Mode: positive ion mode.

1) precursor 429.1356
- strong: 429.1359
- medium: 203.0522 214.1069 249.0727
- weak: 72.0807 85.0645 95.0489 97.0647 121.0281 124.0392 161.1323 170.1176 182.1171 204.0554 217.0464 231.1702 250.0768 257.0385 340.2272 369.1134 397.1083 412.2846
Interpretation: Likely formula C17H26O11 ([M+Na]+, ion C17H26NaO11+). Confidence 0.98. Retention time: 0.9 min.
Peak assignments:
  85.0645 = C5H9O+
  95.0489 = C6H7O+
  97.0647 = C6H9O+
  121.0281 = C7H5O2+
  203.0522 = C6H12NaO6+
  217.0464 = C10H10NaO4+
  249.0727 = C11H14NaO5+
  429.1359 = C17H26NaO11+ precursor

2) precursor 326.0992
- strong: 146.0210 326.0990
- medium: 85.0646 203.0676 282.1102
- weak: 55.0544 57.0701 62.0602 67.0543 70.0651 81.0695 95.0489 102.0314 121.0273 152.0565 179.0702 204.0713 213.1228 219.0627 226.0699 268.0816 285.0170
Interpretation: Likely formula C16H17NO5 ([M+Na]+, ion C16H17NNaO5+). Confidence 0.94. Retention time: 0.9 min.
Peak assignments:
  55.0544 = C4H7+
  57.0701 = C4H9+
  62.0602 = C2H8NO+
  67.0543 = C5H7+
  70.0651 = C4H8N+
  85.0646 = C5H9O+
  95.0489 = C6H7O+
  102.0314 = C5H5NNa+
  121.0273 = C7H5O2+
  146.0210 = C6H5NNaO2+
  203.0676 = C10H12NaO3+
  219.0627 = C10H12NaO4+
  226.0699 = C10H12NO5+
  282.1102 = C15H17NNaO3+ (loss of CO2)
  326.0990 = C16H17NNaO5+ precursor

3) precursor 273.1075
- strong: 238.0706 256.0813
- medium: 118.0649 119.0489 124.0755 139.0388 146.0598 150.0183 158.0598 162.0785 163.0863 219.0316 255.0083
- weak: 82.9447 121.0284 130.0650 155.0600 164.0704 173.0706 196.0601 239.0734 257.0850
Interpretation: The ion is C11H17N2O6+. Confidence 1.00. Retention time: 1.0 min.
Peak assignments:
  118.0649 = C8H8N+
  119.0489 = C8H7O+
  121.0284 = C7H5O2+
  124.0755 = C7H10NO+
  130.0650 = C9H8N+
  139.0388 = C7H7O3+
  146.0598 = C9H8NO+
  150.0183 = C7H4NO3+
  155.0600 = C10H7N2+
  158.0598 = C10H8NO+
  162.0785 = C9H10N2O+•
  163.0863 = C9H11N2O+
  164.0704 = C9H10NO2+
  173.0706 = C10H9N2O+
  196.0601 = C9H10NO4+ (loss of C2H7NO2)
  238.0706 = C11H12NO5+ (loss of H2O + NH3)
  256.0813 = C11H14NO6+ (loss of NH3)

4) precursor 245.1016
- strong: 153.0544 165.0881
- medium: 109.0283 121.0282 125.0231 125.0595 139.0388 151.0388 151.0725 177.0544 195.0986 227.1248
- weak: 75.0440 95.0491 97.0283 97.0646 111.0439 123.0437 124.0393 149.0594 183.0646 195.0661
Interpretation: Likely formula C11H16O6 ([M+H]+, ion C11H17O6+). Confidence 0.97. Retention time: 1.1 min.
Peak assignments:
  75.0440 = C3H7O2+
  95.0491 = C6H7O+
  97.0283 = C5H5O2+
  97.0646 = C6H9O+
  109.0283 = C6H5O2+
  111.0439 = C6H7O2+
  121.0282 = C7H5O2+
  123.0437 = C7H7O2+
  125.0231 = C6H5O3+
  125.0595 = C7H9O2+
  139.0388 = C7H7O3+
  149.0594 = C9H9O2+ (loss of C2H8O4)
  151.0388 = C8H7O3+ (loss of C3H10O3)
  153.0544 = C8H9O3+ (loss of C3H8O3)
  177.0544 = C10H9O3+ (loss of CH8O3)
  183.0646 = C9H11O4+ (loss of C2H6O2)

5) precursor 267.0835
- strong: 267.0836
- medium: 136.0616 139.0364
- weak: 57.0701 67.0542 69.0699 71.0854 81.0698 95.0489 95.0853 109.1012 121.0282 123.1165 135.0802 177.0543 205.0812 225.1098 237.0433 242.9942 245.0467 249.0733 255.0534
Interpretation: Likely formula C11H16O6 ([M+Na]+, ion C11H16NaO6+). Confidence 0.92. Retention time: 1.7 min.
Peak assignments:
  57.0701 = C4H9+
  67.0542 = C5H7+
  69.0699 = C5H9+
  71.0854 = C5H11+
  81.0698 = C6H9+
  95.0489 = C6H7O+
  95.0853 = C7H11+
  109.1012 = C8H13+
  121.0282 = C7H5O2+
  135.0802 = C9H11O+
  139.0364 = C5H8NaO3+
  177.0543 = C10H9O3+ (loss of CH7NaO3)
  249.0733 = C11H14NaO5+ (loss of H2O)
  267.0836 = C11H16NaO6+ precursor

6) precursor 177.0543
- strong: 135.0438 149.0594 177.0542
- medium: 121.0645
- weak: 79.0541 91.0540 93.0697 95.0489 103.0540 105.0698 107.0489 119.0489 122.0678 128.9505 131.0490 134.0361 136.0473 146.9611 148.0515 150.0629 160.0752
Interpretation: Level 3: related to the [M+H-H2O]+ ion of 3-(2-hydroxyphenyl)propanoate, O=C(O)CCc1ccccc1O, with +CO (+27.9949 Da). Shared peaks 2, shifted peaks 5. Ion formula C10H9O3+. The scaffold is a hypothesis. Retention time: 1.7 min.
Peak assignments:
  79.0541 = C6H7+ (loss of C4H2O3)
  91.0540 = C7H7+ (loss of C3H2O3)
  93.0697 = C7H9+ (loss of C3O3)
  95.0489 = C6H7O+ (loss of C4H2O2)
  103.0540 = C8H7+ (loss of C2H2O3)
  107.0489 = C7H7O+ (loss of C3H2O2)
  119.0489 = C8H7O+ (loss of C2H2O2)
  121.0645 = C8H9O+ (loss of C2O2)
  131.0490 = C9H7O+ (loss of CH2O2)
  135.0438 = C8H7O2+ (loss of C2H2O)
  149.0594 = C9H9O2+ (loss of CO)
  177.0542 = C10H9O3+ precursor

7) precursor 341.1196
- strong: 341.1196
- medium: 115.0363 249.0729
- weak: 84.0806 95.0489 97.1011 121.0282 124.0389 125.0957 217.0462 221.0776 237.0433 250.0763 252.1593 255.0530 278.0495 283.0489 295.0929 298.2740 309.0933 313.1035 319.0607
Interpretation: Likely formula C14H22O8 ([M+Na]+, ion C14H22NaO8+). Confidence 0.98. Retention time: 1.7 min.
Peak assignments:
  97.1011 = C7H13+
  115.0363 = C3H8NaO3+
  125.0957 = C8H13O+
  221.0776 = C10H14NaO4+
  249.0729 = C11H14NaO5+ (loss of C3H8O3)
  309.0933 = C13H18NaO7+ (loss of CH4O)
  341.1196 = C14H22NaO8+ precursor

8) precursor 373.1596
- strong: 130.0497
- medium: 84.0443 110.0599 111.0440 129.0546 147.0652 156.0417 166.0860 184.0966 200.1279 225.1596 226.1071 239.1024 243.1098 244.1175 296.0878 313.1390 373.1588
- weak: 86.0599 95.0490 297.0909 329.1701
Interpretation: Tentative composition C16H25N2O8+. Confidence 0.89. Retention time: 1.9 min.
Peak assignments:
  84.0443 = C4H6NO+
  86.0599 = C4H8NO+
  95.0490 = C6H7O+
  110.0599 = C6H8NO+
  111.0440 = C6H7O2+
  129.0546 = C6H9O3+
  130.0497 = C5H8NO3+
  147.0652 = C6H11O4+
  156.0417 = C7H8O4+•
  166.0860 = C9H12NO2+
  184.0966 = C9H14NO3+
  200.1279 = C10H18NO3+
  225.1596 = C12H21N2O2+
  226.1071 = C11H16NO4+
  239.1024 = C11H15N2O4+
  243.1098 = C11H17NO5+•
  244.1175 = C11H18NO5+
  296.0878 = C14H16O7+•
  313.1390 = C14H21N2O6+ (loss of C2H4O2)
  329.1701 = C15H25N2O6+ (loss of CO2)
  373.1588 = C16H25N2O8+ precursor

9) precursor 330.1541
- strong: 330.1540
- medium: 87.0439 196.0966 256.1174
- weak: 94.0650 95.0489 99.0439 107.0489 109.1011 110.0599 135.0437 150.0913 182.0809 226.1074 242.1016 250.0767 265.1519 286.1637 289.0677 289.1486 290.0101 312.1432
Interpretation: The ion is C15H24NO7+. Confidence 0.98. Retention time: 2.3 min.
Peak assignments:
  87.0439 = C4H7O2+
  94.0650 = C6H8N+
  95.0489 = C6H7O+
  99.0439 = C5H7O2+
  107.0489 = C7H7O+
  109.1011 = C8H13+
  110.0599 = C6H8NO+
  135.0437 = C8H7O2+
  150.0913 = C9H12NO+
  182.0809 = C9H12NO3+
  196.0966 = C10H14NO3+
  226.1074 = C11H16NO4+
  242.1016 = C11H16NO5+ (loss of C4H8O2)
  256.1174 = C12H18NO5+ (loss of C3H6O2)
  286.1637 = C14H24NO5+ (loss of CO2)
  312.1432 = C15H22NO6+ (loss of H2O)
  330.1540 = C15H24NO7+ precursor

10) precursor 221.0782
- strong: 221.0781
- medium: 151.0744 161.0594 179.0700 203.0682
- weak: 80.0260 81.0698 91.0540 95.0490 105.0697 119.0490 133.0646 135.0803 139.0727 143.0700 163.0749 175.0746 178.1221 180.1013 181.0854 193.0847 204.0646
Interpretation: Likely formula C10H14O4 ([M+Na]+, ion C10H14NaO4+). Confidence 0.97. Retention time: 2.5 min.
Peak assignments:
  80.0260 = C5H4O+•
  81.0698 = C6H9+
  91.0540 = C7H7+
  95.0490 = C6H7O+
  105.0697 = C8H9+
  119.0490 = C8H7O+
  133.0646 = C9H9O+ (loss of CH5NaO3)
  135.0803 = C9H11O+ (loss of CH3NaO3)
  139.0727 = C6H12NaO2+ (loss of C4H2O2)
  143.0700 = C7H11O3+ (loss of C3H3NaO)
  151.0744 = C9H11O2+ (loss of CH3NaO2)
  161.0594 = C10H9O2+ (loss of H5NaO2)
  163.0749 = C10H11O2+ (loss of H3NaO2)
  179.0700 = C10H11O3+ (loss of H3NaO)
  181.0854 = C10H13O3+ (loss of HNaO)
  203.0682 = C10H12NaO3+ (loss of H2O)
  221.0781 = C10H14NaO4+ precursor

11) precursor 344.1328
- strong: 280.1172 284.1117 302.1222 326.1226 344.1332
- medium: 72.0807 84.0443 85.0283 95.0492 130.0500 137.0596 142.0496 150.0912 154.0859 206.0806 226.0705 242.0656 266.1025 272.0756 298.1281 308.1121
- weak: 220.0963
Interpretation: Likely formula C15H21NO8 ([M+H]+, ion C15H22NO8+). Confidence 0.84. Retention time: 2.6 min.
Peak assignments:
  72.0807 = C4H10N+
  84.0443 = C4H6NO+
  85.0283 = C4H5O2+
  95.0492 = C6H7O+
  130.0500 = C5H8NO3+
  137.0596 = C8H9O2+
  142.0496 = C6H8NO3+
  150.0912 = C9H12NO+
  154.0859 = C8H12NO2+
  206.0806 = C11H12NO3+
  220.0963 = C12H14NO3+
  226.0705 = C10H12NO5+
  242.0656 = C10H12NO6+
  266.1025 = C13H16NO5+ (loss of C2H6O3)
  272.0756 = C11H14NO7+ (loss of C4H8O)
  280.1172 = C14H18NO5+ (loss of CH2O2 + H2O)
  284.1117 = C13H18NO6+ (loss of C2H4O2)
  298.1281 = C14H20NO6+ (loss of CH2O2)
  302.1222 = C13H20NO7+ (loss of C2H2O)
  308.1121 = C15H18NO6+ (loss of 2 H2O)
  326.1226 = C15H20NO7+ (loss of H2O)
  344.1332 = C15H22NO8+ precursor

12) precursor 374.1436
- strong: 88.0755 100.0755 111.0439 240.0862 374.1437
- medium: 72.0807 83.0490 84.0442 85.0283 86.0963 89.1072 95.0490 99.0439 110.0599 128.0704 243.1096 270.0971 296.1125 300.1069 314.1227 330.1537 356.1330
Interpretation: Likely formula C16H23NO9 ([M+H]+, ion C16H24NO9+). Confidence 0.82. Retention time: 2.8 min.
Peak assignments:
  72.0807 = C4H10N+
  83.0490 = C5H7O+
  84.0442 = C4H6NO+
  85.0283 = C4H5O2+
  86.0963 = C5H12N+
  88.0755 = C4H10NO+
  95.0490 = C6H7O+
  99.0439 = C5H7O2+
  100.0755 = C5H10NO+
  110.0599 = C6H8NO+
  111.0439 = C6H7O2+
  128.0704 = C6H10NO2+
  240.0862 = C11H14NO5+
  243.1096 = C11H17NO5+•
  270.0971 = C12H16NO6+
  296.1125 = C14H18NO6+ (loss of C2H6O3)
  300.1069 = C13H18NO7+ (loss of C3H6O2)
  314.1227 = C14H20NO7+ (loss of C2H4O2)
  330.1537 = C15H24NO7+ (loss of CO2)
  356.1330 = C16H22NO8+ (loss of H2O)
  374.1437 = C16H24NO9+ precursor

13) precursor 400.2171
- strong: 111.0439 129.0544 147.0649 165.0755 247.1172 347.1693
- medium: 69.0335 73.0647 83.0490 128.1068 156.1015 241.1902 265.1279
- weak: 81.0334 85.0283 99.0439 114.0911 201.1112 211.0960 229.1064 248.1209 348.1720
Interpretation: The ion is C16H34NO10+. Confidence 1.00. Retention time: 2.8 min.
Peak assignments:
  69.0335 = C4H5O+
  73.0647 = C4H9O+
  81.0334 = C5H5O+
  83.0490 = C5H7O+
  85.0283 = C4H5O2+
  99.0439 = C5H7O2+
  111.0439 = C6H7O2+
  129.0544 = C6H9O3+
  147.0649 = C6H11O4+
  156.1015 = C8H14NO2+
  165.0755 = C6H13O5+
  201.1112 = C10H17O4+
  211.0960 = C11H15O4+
  265.1279 = C11H21O7+
  347.1693 = C16H27O8+ (loss of 2 H2O + NH3)

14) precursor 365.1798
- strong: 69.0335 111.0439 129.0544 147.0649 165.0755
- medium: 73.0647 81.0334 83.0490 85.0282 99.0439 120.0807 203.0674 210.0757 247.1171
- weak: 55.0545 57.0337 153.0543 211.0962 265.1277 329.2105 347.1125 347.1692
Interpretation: Ion C16H29O9+; neutral C16H28O9, RDBE 3; structure open. Retention time: 2.8 min.
Peak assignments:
  55.0545 = C4H7+
  57.0337 = C3H5O+
  69.0335 = C4H5O+
  73.0647 = C4H9O+
  81.0334 = C5H5O+
  83.0490 = C5H7O+
  85.0282 = C4H5O2+
  99.0439 = C5H7O2+
  111.0439 = C6H7O2+
  129.0544 = C6H9O3+
  147.0649 = C6H11O4+
  153.0543 = C8H9O3+
  165.0755 = C6H13O5+
  247.1171 = C11H19O6+
  265.1277 = C11H21O7+
  347.1692 = C16H27O8+ (loss of H2O)

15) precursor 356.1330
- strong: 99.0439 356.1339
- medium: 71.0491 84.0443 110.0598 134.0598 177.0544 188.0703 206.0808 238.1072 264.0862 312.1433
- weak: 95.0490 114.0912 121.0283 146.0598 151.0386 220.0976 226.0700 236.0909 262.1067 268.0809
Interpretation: The ion is C16H22NO8+. Confidence 0.96. Retention time: 2.8 min.
Peak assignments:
  71.0491 = C4H7O+
  84.0443 = C4H6NO+
  95.0490 = C6H7O+
  99.0439 = C5H7O2+
  110.0598 = C6H8NO+
  114.0912 = C6H12NO+
  121.0283 = C7H5O2+
  134.0598 = C8H8NO+
  146.0598 = C9H8NO+
  151.0386 = C8H7O3+
  177.0544 = C10H9O3+
  188.0703 = C11H10NO2+
  206.0808 = C11H12NO3+
  226.0700 = C10H12NO5+
  236.0909 = C12H14NO4+
  238.1072 = C12H16NO4+
  262.1067 = C14H16NO4+ (loss of C2H6O4)
  264.0862 = C13H14NO5+ (loss of C3H8O3)
  268.0809 = C12H14NO6+ (loss of C4H8O2)
  312.1433 = C15H22NO6+ (loss of CO2)
  356.1339 = C16H22NO8+ precursor

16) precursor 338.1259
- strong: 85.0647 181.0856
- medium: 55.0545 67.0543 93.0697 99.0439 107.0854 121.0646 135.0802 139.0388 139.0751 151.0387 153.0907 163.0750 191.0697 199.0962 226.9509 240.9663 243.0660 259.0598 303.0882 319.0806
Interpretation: Likely formula C13H20O7S ([M+NH4]+, ion C13H24NO7S+). Confidence 0.96. Retention time: 2.9 min.
Peak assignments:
  55.0545 = C4H7+
  67.0543 = C5H7+
  85.0647 = C5H9O+
  93.0697 = C7H9+
  99.0439 = C5H7O2+
  107.0854 = C8H11+
  121.0646 = C8H9O+
  135.0802 = C9H11O+
  139.0388 = C7H7O3+
  139.0751 = C8H11O2+
  151.0387 = C8H7O3+
  153.0907 = C9H13O2+
  163.0750 = C10H11O2+
  181.0856 = C10H13O3+
  191.0697 = C11H11O3+
  199.0962 = C10H15O4+
  303.0882 = C13H19O6S+ (loss of H2O + NH3)

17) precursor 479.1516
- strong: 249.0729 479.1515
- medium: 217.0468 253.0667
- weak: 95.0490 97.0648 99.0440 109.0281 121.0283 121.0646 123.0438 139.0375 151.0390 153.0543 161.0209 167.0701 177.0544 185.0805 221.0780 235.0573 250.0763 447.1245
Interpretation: Likely formula C21H28O11 ([M+Na]+, ion C21H28NaO11+). Confidence 0.99. Retention time: 3.0 min.
Peak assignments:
  121.0283 = C7H5O2+
  151.0390 = C8H7O3+
  161.0209 = C7H6NaO3+
  217.0468 = C10H10NaO4+
  221.0780 = C10H14NaO4+
  235.0573 = C10H12NaO5+
  249.0729 = C11H14NaO5+
  479.1515 = C21H28NaO11+ precursor

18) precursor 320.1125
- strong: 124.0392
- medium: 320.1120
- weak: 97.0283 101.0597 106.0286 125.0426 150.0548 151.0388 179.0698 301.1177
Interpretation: Level 4: C16H18NO6+. Retention time: 3.2 min.
Peak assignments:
  124.0392 = C6H6NO2+
  150.0548 = C8H8NO2+
  151.0388 = C8H7O3+
  320.1120 = C16H18NO6+ precursor

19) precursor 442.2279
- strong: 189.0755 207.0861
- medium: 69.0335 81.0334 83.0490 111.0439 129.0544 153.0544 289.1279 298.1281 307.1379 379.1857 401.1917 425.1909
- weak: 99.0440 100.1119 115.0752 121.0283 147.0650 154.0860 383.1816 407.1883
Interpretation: Likely formula C18H32O11 ([M+NH4]+, ion C18H36NO11+). Confidence 0.95. Retention time: 3.3 min.
Peak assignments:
  69.0335 = C4H5O+
  81.0334 = C5H5O+
  83.0490 = C5H7O+
  99.0440 = C5H7O2+
  111.0439 = C6H7O2+
  115.0752 = C6H11O2+
  121.0283 = C7H5O2+
  129.0544 = C6H9O3+
  147.0650 = C6H11O4+
  153.0544 = C8H9O3+
  154.0860 = C8H12NO2+
  189.0755 = C8H13O5+
  207.0861 = C8H15O6+
  307.1379 = C13H23O8+

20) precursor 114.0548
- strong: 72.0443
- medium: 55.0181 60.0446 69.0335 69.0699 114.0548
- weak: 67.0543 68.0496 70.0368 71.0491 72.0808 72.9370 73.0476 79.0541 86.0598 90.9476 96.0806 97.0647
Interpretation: The ion is C5H8NO2+. Confidence 1.00. Retention time: 3.4 min.
Peak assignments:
  55.0181 = C3H3O+ (loss of C2H5NO)
  60.0446 = C2H6NO+ (loss of C3H2O)
  69.0335 = C4H5O+ (loss of CH3NO)
  72.0443 = C3H6NO+ (loss of C2H2O)
  114.0548 = C5H8NO2+ precursor
Possible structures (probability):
  N-formyl-N-methylprop-2-enamide, C=CC(=O)N(C)C=O as [M+H]+: 6%
  N-Acetyl-beta-alanine, CC(=O)NCCC(=O)O as [M+H-H2O]+: 5%
  N-ethenyl-N-formylacetamide, C=CN(C=O)C(C)=O as [M+H]+: 3%
  Glutarimide, O=C1CCCC(=O)N1 as [M+H]+: 3%
  something else: 83%

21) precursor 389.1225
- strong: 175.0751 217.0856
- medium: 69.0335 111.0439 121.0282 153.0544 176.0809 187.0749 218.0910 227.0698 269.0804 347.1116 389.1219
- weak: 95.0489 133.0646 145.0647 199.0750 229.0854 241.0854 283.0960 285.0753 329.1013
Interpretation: Likely formula C20H20O8 ([M+H]+, ion C20H21O8+). Confidence 0.80. Retention time: 3.4 min.
Peak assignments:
  69.0335 = C4H5O+
  95.0489 = C6H7O+
  111.0439 = C6H7O2+
  121.0282 = C7H5O2+
  133.0646 = C9H9O+
  145.0647 = C10H9O+
  153.0544 = C8H9O3+
  175.0751 = C11H11O2+
  187.0749 = C12H11O2+
  199.0750 = C13H11O2+
  217.0856 = C13H13O3+
  227.0698 = C14H11O3+
  229.0854 = C14H13O3+
  241.0854 = C15H13O3+
  269.0804 = C16H13O4+
  283.0960 = C17H15O4+
  285.0753 = C16H13O5+
  329.1013 = C18H17O6+ (loss of C2H4O2)
  347.1116 = C18H19O7+ (loss of C2H2O)
  389.1219 = C20H21O8+ precursor
Possible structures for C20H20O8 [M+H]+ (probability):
  Epoxyquinol B, CC1OC2C3=C(C(=O)C4OC4C3O)C1C1C(C)OC=C3C(O)C4OC4C(=O)C321: 14%
  something else: 86%

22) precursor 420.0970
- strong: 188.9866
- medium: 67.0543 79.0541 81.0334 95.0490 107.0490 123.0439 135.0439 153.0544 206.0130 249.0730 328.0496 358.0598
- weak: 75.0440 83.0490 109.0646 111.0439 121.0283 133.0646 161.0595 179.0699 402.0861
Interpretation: Ion C15H12F2N9O4+; neutral C15H11F2N9O4, RDBE 14; structure open. Retention time: 3.5 min.
Peak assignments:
  67.0543 = C5H7+
  75.0440 = C3H7O2+
  79.0541 = C6H7+
  81.0334 = C5H5O+
  83.0490 = C5H7O+
  95.0490 = C6H7O+
  107.0490 = C7H7O+
  109.0646 = C7H9O+
  111.0439 = C6H7O2+
  121.0283 = C7H5O2+
  123.0439 = C7H7O2+
  135.0439 = C8H7O2+
  153.0544 = C8H9O3+
  206.0130 = C6H4F2N2O4+•
  358.0598 = C13H6F2N9O2+ (loss of C2H6O2)
  402.0861 = C15H10F2N9O3+ (loss of H2O)

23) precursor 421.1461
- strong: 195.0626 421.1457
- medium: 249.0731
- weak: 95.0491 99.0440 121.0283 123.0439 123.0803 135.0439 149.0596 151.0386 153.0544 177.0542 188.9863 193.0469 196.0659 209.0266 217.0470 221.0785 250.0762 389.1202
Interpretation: Likely formula C19H26O9 ([M+Na]+, ion C19H26NaO9+). Confidence 0.99. Retention time: 3.6 min.
Peak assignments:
  151.0386 = C8H7O3+
  153.0544 = C8H9O3+
  177.0542 = C10H9O3+
  195.0626 = C8H12NaO4+
  217.0470 = C10H10NaO4+
  249.0731 = C11H14NaO5+
  389.1202 = C18H22NaO8+ (loss of CH4O)
  421.1457 = C19H26NaO9+ precursor

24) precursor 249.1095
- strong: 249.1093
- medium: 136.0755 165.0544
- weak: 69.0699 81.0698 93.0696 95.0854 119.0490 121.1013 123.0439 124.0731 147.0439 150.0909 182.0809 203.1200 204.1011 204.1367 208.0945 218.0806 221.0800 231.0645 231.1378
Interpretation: The ion is C12H18NaO4+. This ion alone may not settle the call. Confidence 0.90. Retention time: 3.6 min.
Peak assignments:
  69.0699 = C5H9+
  81.0698 = C6H9+
  119.0490 = C8H7O+
  123.0439 = C7H7O2+
  147.0439 = C9H7O2+
  165.0544 = C9H9O3+ (loss of C3H9NaO)
  249.1093 = C12H18NaO4+ precursor

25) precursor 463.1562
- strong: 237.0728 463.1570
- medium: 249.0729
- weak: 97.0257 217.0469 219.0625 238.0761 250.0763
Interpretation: Likely formula C21H28O10 ([M+Na]+, ion C21H28NaO10+). Likely class: Prenol lipids. Confidence 0.97. Retention time: 3.6 min.
Peak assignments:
  237.0728 = C10H14NaO5+
  249.0729 = C11H14NaO5+
  463.1570 = C21H28NaO10+ precursor

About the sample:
Sample origin: Alternaria
Acquired on: Q Exactive
Material: fungal culture extract
Time: 3 weeks
Method: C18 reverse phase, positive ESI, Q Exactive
Extract: ethyl acetate
Title: Chemical and Genetic Fungal Diversity
MassIVE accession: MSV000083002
